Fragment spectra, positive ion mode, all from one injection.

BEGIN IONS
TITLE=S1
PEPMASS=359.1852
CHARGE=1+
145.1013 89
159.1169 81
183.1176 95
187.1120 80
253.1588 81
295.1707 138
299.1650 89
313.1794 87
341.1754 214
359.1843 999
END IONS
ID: The ion is C21H27O5+. Eluted at 519 s.
Candidates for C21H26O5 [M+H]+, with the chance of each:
- CC(C)C12CC1C1OC13C1(C)CCC4=C(COC4=O)C1CC1OC13C2O, p=0.15
- CC(C)C12OC1C1OC13C1(C)CCC4=C(COC4=O)C1CC1OC13C2C, p=0.11
- CC1CC2(C)C(CC3OC34C(=O)C(C(C)C)CC3OC324)C2=C1C(=O)OC2, p=0.06
- CC(C)C12OC1C1OC13C1(C)CCC4=C(COC4=O)C1CC1CC13C2O, p=0.06
- CC1=CC(CCC2(C)OC(=O)C3=C2C(=O)C2C(C)CCC2C3C)OC1=O, p=0.05
- none of these, p=0.57
Assigned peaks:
- 359.1843 = precursor
- 341.1754 = C21H25O4+ loss of H2O
- 313.1794 = C20H25O3+ loss of CH2O2
- 299.1650 = C19H23O3+ loss of C2H4O2
- 253.1588 = C18H21O+ loss of C3H6O4
- 187.1120 = C13H15O+ loss of C8H12O4
- 183.1176 = C14H15+ loss of C7H12O5
- 159.1169 = C12H15+
- 145.1013 = C11H13+

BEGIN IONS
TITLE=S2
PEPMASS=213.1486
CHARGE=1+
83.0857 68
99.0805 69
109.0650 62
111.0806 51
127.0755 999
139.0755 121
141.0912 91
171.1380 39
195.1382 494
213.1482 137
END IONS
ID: The ion is C12H21O3+. Eluted at 521 s.
Assigned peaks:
- 213.1482 = precursor
- 195.1382 = C12H19O2+ loss of H2O
- 141.0912 = C8H13O2+ loss of C4H8O
- 139.0755 = C8H11O2+ loss of C4H10O
- 127.0755 = C7H11O2+ loss of C5H10O
- 111.0806 = C7H11O+ loss of C5H10O2
- 109.0650 = C7H9O+ loss of C5H12O2
- 99.0805 = C6H11O+ loss of C6H10O2
- 83.0857 = C6H11+ loss of C6H10O3

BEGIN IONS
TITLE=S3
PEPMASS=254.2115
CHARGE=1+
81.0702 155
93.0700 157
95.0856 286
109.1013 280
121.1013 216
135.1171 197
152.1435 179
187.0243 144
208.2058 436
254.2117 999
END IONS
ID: The ion is C15H28NO2+. Eluted at 535 s.
Assigned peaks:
- 254.2117 = precursor
- 208.2058 = C14H26N+ loss of CH2O2
- 152.1435 = C10H18N+ loss of C5H10O2
- 135.1171 = C10H15+ loss of C5H13NO2
- 121.1013 = C9H13+ loss of C6H15NO2
- 109.1013 = C8H13+ loss of C7H15NO2
- 95.0856 = C7H11+ loss of C8H17NO2
- 93.0700 = C7H9+ loss of C8H19NO2
- 81.0702 = C6H9+ loss of C9H19NO2

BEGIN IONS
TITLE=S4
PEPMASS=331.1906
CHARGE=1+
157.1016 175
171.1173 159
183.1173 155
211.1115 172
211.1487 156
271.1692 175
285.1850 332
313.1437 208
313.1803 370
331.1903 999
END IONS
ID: The ion is C20H27O4+. Eluted at 525 s.
Assigned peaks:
- 331.1903 = precursor
- 313.1803 = C20H25O3+ loss of H2O
- 285.1850 = C19H25O2+ loss of CH2O2
- 271.1692 = C18H23O2+ loss of C2H4O2
- 211.1487 = C16H19+ loss of C4H8O4
- 211.1115 = C15H15O+ loss of C5H12O3
- 183.1173 = C14H15+ loss of C6H12O4
- 171.1173 = C13H15+ loss of C7H12O4
- 157.1016 = C12H13+ loss of C8H14O4

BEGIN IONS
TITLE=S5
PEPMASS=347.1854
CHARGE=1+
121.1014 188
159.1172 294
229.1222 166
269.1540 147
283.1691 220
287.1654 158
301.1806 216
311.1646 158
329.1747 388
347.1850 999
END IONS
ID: The ion is C20H27O5+. Eluted at 516 s.
Assigned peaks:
- 347.1850 = precursor
- 329.1747 = C20H25O4+ loss of H2O
- 311.1646 = C20H23O3+ loss of 2 H2O
- 301.1806 = C19H25O3+ loss of CH2O2
- 287.1654 = C18H23O3+ loss of C2H4O2
- 283.1691 = C19H23O2+ loss of CH2O2 + H2O
- 269.1540 = C18H21O2+ loss of C2H6O3
- 229.1222 = C15H17O2+ loss of C5H10O3
- 159.1172 = C12H15+ loss of C8H12O5
- 121.1014 = C9H13+

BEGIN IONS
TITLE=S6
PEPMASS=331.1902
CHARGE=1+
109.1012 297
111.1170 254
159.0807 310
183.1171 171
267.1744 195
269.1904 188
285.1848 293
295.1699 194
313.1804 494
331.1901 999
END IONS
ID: The ion is C20H27O4+. Eluted at 537 s.
Assigned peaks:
- 331.1901 = precursor
- 313.1804 = C20H25O3+ loss of H2O
- 295.1699 = C20H23O2+ loss of 2 H2O
- 285.1848 = C19H25O2+ loss of CH2O2
- 269.1904 = C19H25O+ loss of CH2O3
- 267.1744 = C19H23O+ loss of CH2O2 + H2O
- 183.1171 = C14H15+ loss of C6H12O4
- 159.0807 = C11H11O+ loss of C9H16O3
- 111.1170 = C8H15+
- 109.1012 = C8H13+

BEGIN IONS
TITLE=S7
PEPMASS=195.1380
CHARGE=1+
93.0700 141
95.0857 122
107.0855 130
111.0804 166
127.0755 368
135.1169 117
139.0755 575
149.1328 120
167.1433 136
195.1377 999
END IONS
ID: The ion is C12H19O2+. Eluted at 522 s.
Assigned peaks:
- 195.1377 = precursor
- 167.1433 = C11H19O+ loss of CO
- 149.1328 = C11H17+ loss of CH2O2
- 139.0755 = C8H11O2+ loss of C4H8
- 135.1169 = C10H15+ loss of C2H4O2
- 127.0755 = C7H11O2+ loss of C5H8
- 111.0804 = C7H11O+ loss of C5H8O
- 107.0855 = C8H11+ loss of C4H8O2
- 95.0857 = C7H11+ loss of C5H8O2
- 93.0700 = C7H9+ loss of C5H10O2

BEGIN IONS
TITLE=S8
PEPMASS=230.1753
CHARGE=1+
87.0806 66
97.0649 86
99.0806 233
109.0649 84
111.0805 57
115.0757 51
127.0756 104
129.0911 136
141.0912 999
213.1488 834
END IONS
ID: Ion C12H24NO3+, likely [M+NH4]+ of C12H20O3; structure open. Eluted at 521 s.
Assigned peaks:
- 213.1488 = C12H21O3+ loss of NH3
- 141.0912 = C8H13O2+ loss of C4H11NO
- 129.0911 = C7H13O2+ loss of C5H11NO
- 127.0756 = C7H11O2+ loss of C5H13NO
- 115.0757 = C6H11O2+ loss of C6H13NO
- 111.0805 = C7H11O+ loss of C5H13NO2
- 109.0649 = C7H9O+ loss of C5H15NO2
- 99.0806 = C6H11O+ loss of C6H13NO2
- 97.0649 = C6H9O+ loss of C6H15NO2
- 87.0806 = C5H11O+ loss of C7H13NO2

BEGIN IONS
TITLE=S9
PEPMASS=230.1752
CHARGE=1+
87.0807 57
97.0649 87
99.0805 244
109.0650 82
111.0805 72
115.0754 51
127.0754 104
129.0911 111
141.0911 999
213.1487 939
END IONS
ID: Ion C12H24NO3+, likely [M+NH4]+ of C12H20O3; structure open. Eluted at 516 s.
Assigned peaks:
- 213.1487 = C12H21O3+ loss of NH3
- 141.0911 = C8H13O2+ loss of C4H11NO
- 129.0911 = C7H13O2+ loss of C5H11NO
- 127.0754 = C7H11O2+ loss of C5H13NO
- 115.0754 = C6H11O2+ loss of C6H13NO
- 111.0805 = C7H11O+ loss of C5H13NO2
- 109.0650 = C7H9O+ loss of C5H15NO2
- 99.0805 = C6H11O+ loss of C6H13NO2
- 97.0649 = C6H9O+ loss of C6H15NO2
- 87.0807 = C5H11O+ loss of C7H13NO2

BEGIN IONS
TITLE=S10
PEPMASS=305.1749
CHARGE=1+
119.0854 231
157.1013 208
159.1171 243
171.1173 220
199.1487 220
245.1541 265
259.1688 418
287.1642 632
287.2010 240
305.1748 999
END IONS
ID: The ion is C18H25O4+. Eluted at 524 s.
Assigned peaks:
- 305.1748 = precursor
- 287.1642 = C18H23O3+ loss of H2O
- 259.1688 = C17H23O2+ loss of CH2O2
- 245.1541 = C16H21O2+ loss of C2H4O2
- 199.1487 = C15H19+ loss of C3H6O4
- 171.1173 = C13H15+ loss of C5H10O4
- 159.1171 = C12H15+ loss of C6H10O4
- 157.1013 = C12H13+ loss of C6H12O4
- 119.0854 = C9H11+ loss of C9H14O4

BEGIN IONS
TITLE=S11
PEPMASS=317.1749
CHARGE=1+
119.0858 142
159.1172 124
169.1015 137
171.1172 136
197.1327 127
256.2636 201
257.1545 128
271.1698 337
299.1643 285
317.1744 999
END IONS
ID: The ion is C19H25O4+. Eluted at 519 s.
Assigned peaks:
- 317.1744 = precursor
- 299.1643 = C19H23O3+ loss of H2O
- 271.1698 = C18H23O2+ loss of CH2O2
- 257.1545 = C17H21O2+ loss of C2H4O2
- 197.1327 = C15H17+ loss of C4H8O4
- 171.1172 = C13H15+ loss of C6H10O4
- 169.1015 = C13H13+ loss of C6H12O4
- 159.1172 = C12H15+ loss of C7H10O4
- 119.0858 = C9H11+ loss of C10H14O4

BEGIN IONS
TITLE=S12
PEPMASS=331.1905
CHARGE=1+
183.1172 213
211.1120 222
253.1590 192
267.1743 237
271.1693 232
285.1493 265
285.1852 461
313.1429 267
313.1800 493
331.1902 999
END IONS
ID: The ion is C20H27O4+. Eluted at 531 s.
Assigned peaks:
- 331.1902 = precursor
- 313.1800 = C20H25O3+ loss of H2O
- 285.1852 = C19H25O2+ loss of CH2O2
- 285.1493 = C18H21O3+ loss of C2H6O
- 271.1693 = C18H23O2+ loss of C2H4O2
- 267.1743 = C19H23O+ loss of CH2O2 + H2O
- 253.1590 = C18H21O+ loss of C2H6O3
- 211.1120 = C15H15O+ loss of C5H12O3
- 183.1172 = C14H15+ loss of C6H12O4

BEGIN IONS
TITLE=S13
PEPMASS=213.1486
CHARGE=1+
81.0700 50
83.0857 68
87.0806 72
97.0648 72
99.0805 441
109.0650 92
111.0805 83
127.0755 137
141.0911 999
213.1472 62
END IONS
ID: The ion is C12H21O3+. Eluted at 515 s.
Assigned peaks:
- 213.1472 = precursor
- 141.0911 = C8H13O2+ loss of C4H8O
- 127.0755 = C7H11O2+ loss of C5H10O
- 111.0805 = C7H11O+ loss of C5H10O2
- 109.0650 = C7H9O+ loss of C5H12O2
- 99.0805 = C6H11O+ loss of C6H10O2
- 97.0648 = C6H9O+ loss of C6H12O2
- 87.0806 = C5H11O+ loss of C7H10O2
- 83.0857 = C6H11+ loss of C6H10O3
- 81.0700 = C6H9+ loss of C6H12O3

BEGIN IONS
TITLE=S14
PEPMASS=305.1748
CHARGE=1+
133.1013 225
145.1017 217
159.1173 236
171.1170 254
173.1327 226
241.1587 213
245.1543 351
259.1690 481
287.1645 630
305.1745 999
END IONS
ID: The ion is C18H25O4+. Eluted at 538 s.
Assigned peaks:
- 305.1745 = precursor
- 287.1645 = C18H23O3+ loss of H2O
- 259.1690 = C17H23O2+ loss of CH2O2
- 245.1543 = C16H21O2+ loss of C2H4O2
- 241.1587 = C17H21O+ loss of CH2O2 + H2O
- 173.1327 = C13H17+ loss of C5H8O4
- 171.1170 = C13H15+ loss of C5H10O4
- 159.1173 = C12H15+ loss of C6H10O4
- 145.1017 = C11H13+ loss of C7H12O4
- 133.1013 = C10H13+ loss of C8H12O4

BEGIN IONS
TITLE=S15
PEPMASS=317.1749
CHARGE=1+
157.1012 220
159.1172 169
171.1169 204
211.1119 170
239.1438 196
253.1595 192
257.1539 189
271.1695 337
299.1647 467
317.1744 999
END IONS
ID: The ion is C19H25O4+. Eluted at 534 s.
Assigned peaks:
- 317.1744 = precursor
- 299.1647 = C19H23O3+ loss of H2O
- 271.1695 = C18H23O2+ loss of CH2O2
- 257.1539 = C17H21O2+ loss of C2H4O2
- 253.1595 = C18H21O+ loss of CH2O2 + H2O
- 239.1438 = C17H19O+ loss of C2H6O3
- 211.1119 = C15H15O+ loss of C4H10O3
- 171.1169 = C13H15+ loss of C6H10O4
- 159.1172 = C12H15+ loss of C7H10O4
- 157.1012 = C12H13+ loss of C7H12O4

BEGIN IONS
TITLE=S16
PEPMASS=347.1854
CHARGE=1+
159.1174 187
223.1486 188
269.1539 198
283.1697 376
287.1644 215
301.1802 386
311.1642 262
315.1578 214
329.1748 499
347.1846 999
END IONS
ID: The ion is C20H27O5+. Eluted at 528 s.
Assigned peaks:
- 347.1846 = precursor
- 329.1748 = C20H25O4+ loss of H2O
- 311.1642 = C20H23O3+ loss of 2 H2O
- 301.1802 = C19H25O3+ loss of CH2O2
- 287.1644 = C18H23O3+ loss of C2H4O2
- 283.1697 = C19H23O2+ loss of CH2O2 + H2O
- 269.1539 = C18H21O2+ loss of C2H6O3
- 223.1486 = C17H19+ loss of C3H8O5
- 159.1174 = C12H15+ loss of C8H12O5

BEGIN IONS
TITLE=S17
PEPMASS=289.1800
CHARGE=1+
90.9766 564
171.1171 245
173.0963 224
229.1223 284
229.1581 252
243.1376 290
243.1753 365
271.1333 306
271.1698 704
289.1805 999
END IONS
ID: The ion is C18H25O3+. Eluted at 524 s.
Assigned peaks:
- 289.1805 = precursor
- 271.1698 = C18H23O2+ loss of H2O
- 243.1753 = C17H23O+ loss of CH2O2
- 243.1376 = C16H19O2+ loss of C2H6O
- 229.1581 = C16H21O+ loss of C2H4O2
- 229.1223 = C15H17O2+ loss of C3H8O
- 173.0963 = C12H13O+ loss of C6H12O2
- 171.1171 = C13H15+ loss of C5H10O3

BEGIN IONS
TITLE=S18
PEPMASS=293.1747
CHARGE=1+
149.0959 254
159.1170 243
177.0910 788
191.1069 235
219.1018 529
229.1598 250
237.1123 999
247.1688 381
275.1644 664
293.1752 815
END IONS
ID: The ion is C17H25O4+. Eluted at 540 s.
Assigned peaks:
- 293.1752 = precursor
- 275.1644 = C17H23O3+ loss of H2O
- 247.1688 = C16H23O2+ loss of CH2O2
- 237.1123 = C13H17O4+ loss of C4H8
- 229.1598 = C16H21O+ loss of CH2O2 + H2O
- 219.1018 = C13H15O3+ loss of C4H10O
- 191.1069 = C12H15O2+ loss of C5H10O2
- 177.0910 = C11H13O2+ loss of C6H12O2
- 159.1170 = C12H15+ loss of C5H10O4
- 149.0959 = C10H13O+ loss of C7H12O3

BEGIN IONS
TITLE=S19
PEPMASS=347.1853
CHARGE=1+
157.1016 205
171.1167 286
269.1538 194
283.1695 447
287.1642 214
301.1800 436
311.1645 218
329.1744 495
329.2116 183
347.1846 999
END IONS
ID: The ion is C20H27O5+. Eluted at 537 s.
Assigned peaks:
- 347.1846 = precursor
- 329.1744 = C20H25O4+ loss of H2O
- 311.1645 = C20H23O3+ loss of 2 H2O
- 301.1800 = C19H25O3+ loss of CH2O2
- 287.1642 = C18H23O3+ loss of C2H4O2
- 283.1695 = C19H23O2+ loss of CH2O2 + H2O
- 269.1538 = C18H21O2+ loss of C2H6O3
- 171.1167 = C13H15+ loss of C7H12O5
- 157.1016 = C12H13+ loss of C8H14O5

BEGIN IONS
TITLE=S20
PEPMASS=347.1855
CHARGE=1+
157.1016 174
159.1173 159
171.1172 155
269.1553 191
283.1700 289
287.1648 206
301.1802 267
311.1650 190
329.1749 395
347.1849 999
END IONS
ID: The ion is C20H27O5+. Eluted at 523 s.
Assigned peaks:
- 347.1849 = precursor
- 329.1749 = C20H25O4+ loss of H2O
- 311.1650 = C20H23O3+ loss of 2 H2O
- 301.1802 = C19H25O3+ loss of CH2O2
- 287.1648 = C18H23O3+ loss of C2H4O2
- 283.1700 = C19H23O2+ loss of CH2O2 + H2O
- 171.1172 = C13H15+ loss of C7H12O5
- 159.1173 = C12H15+ loss of C8H12O5
- 157.1016 = C12H13+ loss of C8H14O5

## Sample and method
Source given for the study: environmental samples
Mass spectrometer: Q Exactive
This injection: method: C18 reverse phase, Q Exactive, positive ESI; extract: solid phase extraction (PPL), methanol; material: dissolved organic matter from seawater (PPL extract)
Title: Lab ETNP 2017 and 2018
